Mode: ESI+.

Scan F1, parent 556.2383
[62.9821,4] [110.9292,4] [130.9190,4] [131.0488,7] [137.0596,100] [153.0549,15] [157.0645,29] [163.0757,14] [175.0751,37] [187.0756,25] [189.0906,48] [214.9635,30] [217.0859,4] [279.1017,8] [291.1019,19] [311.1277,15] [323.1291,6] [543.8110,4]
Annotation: [M+NH4]+ of C26H34O12: COc1cc(C(O)C2COC(c3ccc(OC4OC(CO)C(O)C(O)C4O)c(OC)c3)C2CO)ccc1O, or an isomer much like it. Class: Lignan glycosides. Estimated probability 0.92.
Candidates for C26H34O12 [M+NH4]+, with the chance of each: olivil 4-O-glucopyranoside, COc1cc(CC2(O)COC(c3ccc(OC4OC(CO)C(O)C(O)C4O)c(OC)c3)C2CO)ccc1O, p=0.08; COc1cc(C(O)C2COC(c3ccc(OC4OC(CO)C(O)C(O)C4O)c(OC)c3)C2CO)ccc1O, p=0.08; Olivil 4'-O-glucoside, COc1cc(C2OCC(O)(Cc3ccc(OC4OC(CO)C(O)C(O)C4O)c(OC)c3)C2CO)ccc1O, p=0.06; COc1cc2c(cc1O)CC(O)(CO)C(CO)C2c1ccc(OC2OC(CO)C(O)C(O)C2O)c(OC)c1, p=0.05; Tanegoside (Not validated), COc1cc(C2OCC(C(OC3OC(CO)C(O)C(O)C3O)c3ccc(O)c(OC)c3)C2CO)ccc1O, p=0.04; other, p=0.69
Fragment ions: 291.1019 C19H15O3+; 279.1017 C18H15O3+; 217.0859 C13H13O3+; 189.0906 C12H13O2+; 187.0756 C12H11O2+; 175.0751 C11H11O2+; 163.0757 C10H11O2+; 157.0645 C11H9O+; 153.0549 C8H9O3+; 137.0596 C8H9O2+; 131.0488 C9H7O+

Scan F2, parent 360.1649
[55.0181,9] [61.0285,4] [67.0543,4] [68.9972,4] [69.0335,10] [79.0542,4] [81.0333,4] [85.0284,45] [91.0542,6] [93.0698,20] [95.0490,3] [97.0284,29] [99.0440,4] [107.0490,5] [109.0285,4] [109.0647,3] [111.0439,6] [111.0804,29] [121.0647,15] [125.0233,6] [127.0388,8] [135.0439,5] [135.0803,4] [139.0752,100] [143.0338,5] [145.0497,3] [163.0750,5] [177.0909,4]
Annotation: C16H26NO8+; most likely C16H22O8 as [M+NH4]+. No structure assigned. Estimated probability 0.93.
Fragment ions: 163.0750 C10H11O2+; 143.0338 C6H7O4+; 139.0752 C8H11O2+; 135.0803 C9H11O+; 135.0439 C8H7O2+; 127.0388 C6H7O3+; 125.0233 C6H5O3+; 121.0647 C8H9O+; 111.0804 C7H11O+; 111.0439 C6H7O2+; 109.0285 C6H5O2+; 107.0490 C7H7O+; 97.0284 C5H5O2+; 93.0698 C7H9+; 91.0542 C7H7+; 85.0284 C4H5O2+; 79.0542 C6H7+; 69.0335 C4H5O+; 61.0285 C2H5O2+; 55.0181 C3H3O+

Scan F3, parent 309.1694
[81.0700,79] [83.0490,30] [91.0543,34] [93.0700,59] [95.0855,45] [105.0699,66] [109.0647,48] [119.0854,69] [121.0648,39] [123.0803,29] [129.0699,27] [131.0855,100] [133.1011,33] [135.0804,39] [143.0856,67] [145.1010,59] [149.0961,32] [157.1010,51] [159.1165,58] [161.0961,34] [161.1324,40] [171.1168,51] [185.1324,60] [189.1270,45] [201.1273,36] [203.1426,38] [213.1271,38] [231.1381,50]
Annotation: C17H25O5+; most likely C17H24O5 as [M+H]+. No structure assigned. Estimated probability 0.94.
Candidates for C17H24O5 [M+H]+, with the chance of each: 15-decalonectrin, CC(=O)OC1CC2(C)C3(CO)CCC(C)=CC3OC1C21CO1, p=0.19; CC(=O)OCC12CCC(C)=CC1OC1C(O)CC2(C)C12CO2, p=0.03; other, p=0.78
Fragment ions: 231.1381 C15H19O2+ (loss of C2H6O3); 213.1271 C15H17O+ (loss of C2H8O4); 203.1426 C14H19O+; 201.1273 C14H17O+; 189.1270 C13H17O+; 185.1324 C14H17+; 171.1168 C13H15+; 161.1324 C12H17+; 161.0961 C11H13O+; 159.1165 C12H15+; 157.1010 C12H13+; 149.0961 C10H13O+; 145.1010 C11H13+; 143.0856 C11H11+; 135.0804 C9H11O+; 133.1011 C10H13+; 131.0855 C10H11+; 129.0699 C10H9+; 123.0803 C8H11O+; 121.0648 C8H9O+; 119.0854 C9H11+; 109.0647 C7H9O+; 105.0699 C8H9+; 95.0855 C7H11+; 93.0700 C7H9+; 91.0543 C7H7+; 83.0490 C5H7O+; 81.0700 C6H9+

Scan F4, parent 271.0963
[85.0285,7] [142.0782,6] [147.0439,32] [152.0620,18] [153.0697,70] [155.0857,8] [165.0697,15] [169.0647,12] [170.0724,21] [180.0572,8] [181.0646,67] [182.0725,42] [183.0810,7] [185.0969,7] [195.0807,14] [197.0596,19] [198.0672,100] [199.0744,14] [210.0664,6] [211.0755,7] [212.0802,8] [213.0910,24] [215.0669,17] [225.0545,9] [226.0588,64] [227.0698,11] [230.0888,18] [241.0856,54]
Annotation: The ion is C16H15O4+. Estimated probability 0.98.
Candidates for C16H14O4 [M+H]+, with the chance of each: 4-methoxy-6,7-dihydronaphtho[2,1-g][1,3]benzodioxol-9-ol, COc1cc2c(c3c1OCO3)-c1ccc(O)cc1CC2, p=0.07; 11-methoxy-5,6-dihydronaphtho[2,1-f][1,3]benzodioxol-3-ol, COc1c2c(cc3c1-c1ccc(O)cc1CC3)OCO2, p=0.06; other, p=0.87
Fragment ions: 241.0856 C15H13O3+ (loss of CH2O); 227.0698 C14H11O3+ (loss of C2H4O); 225.0545 C14H9O3+ (loss of C2H6O); 213.0910 C14H13O2+ (loss of C2H2O2); 211.0755 C14H11O2+ (loss of C2H4O2); 199.0744 C13H11O2+ (loss of C3H4O2); 198.0672 C13H10O2+•; 197.0596 C13H9O2+ (loss of C3H6O2); 195.0807 C14H11O+ (loss of C2H4O3); 185.0969 C13H13O+ (loss of C3H2O3); 183.0810 C13H11O+ (loss of C3H4O3); 182.0725 C13H10O+•; 181.0646 C13H9O+ (loss of C3H6O3); 170.0724 C12H10O+•; 169.0647 C12H9O+; 165.0697 C13H9+; 155.0857 C12H11+; 153.0697 C12H9+; 152.0620 C12H8+•; 147.0439 C9H7O2+; 85.0285 C4H5O2+

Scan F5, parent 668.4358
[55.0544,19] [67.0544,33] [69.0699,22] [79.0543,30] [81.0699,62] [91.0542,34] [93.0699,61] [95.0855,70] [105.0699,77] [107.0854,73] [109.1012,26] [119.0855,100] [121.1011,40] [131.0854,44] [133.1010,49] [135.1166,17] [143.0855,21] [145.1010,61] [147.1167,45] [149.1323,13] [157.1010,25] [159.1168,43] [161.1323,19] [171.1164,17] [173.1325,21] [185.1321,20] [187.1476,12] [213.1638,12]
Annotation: C36H62NO10+; most likely C36H58O10 as [M+NH4]+. No structure assigned. Class: Prenol lipids. Estimated probability 1.00.
Candidates for C36H58O10 [M+NH4]+, with the chance of each: Pedunculoside, CC1CCC2(C(=O)OC3OC(CO)C(O)C(O)C3O)CCC3(C)C(=CCC4C5(C)CCC(O)C(C)(CO)C5CCC43C)C2C1(C)O, p=0.12; other, p=0.88
Fragment ions: 213.1638 C16H21+; 187.1476 C14H19+; 185.1321 C14H17+; 173.1325 C13H17+; 171.1164 C13H15+; 161.1323 C12H17+; 159.1168 C12H15+; 157.1010 C12H13+; 149.1323 C11H17+; 147.1167 C11H15+; 145.1010 C11H13+; 143.0855 C11H11+; 135.1166 C10H15+; 133.1010 C10H13+; 131.0854 C10H11+; 121.1011 C9H13+; 119.0855 C9H11+; 109.1012 C8H13+; 107.0854 C8H11+; 105.0699 C8H9+; 95.0855 C7H11+; 93.0699 C7H9+; 91.0542 C7H7+; 81.0699 C6H9+; 79.0543 C6H7+; 69.0699 C5H9+; 67.0544 C5H7+; 55.0544 C4H7+
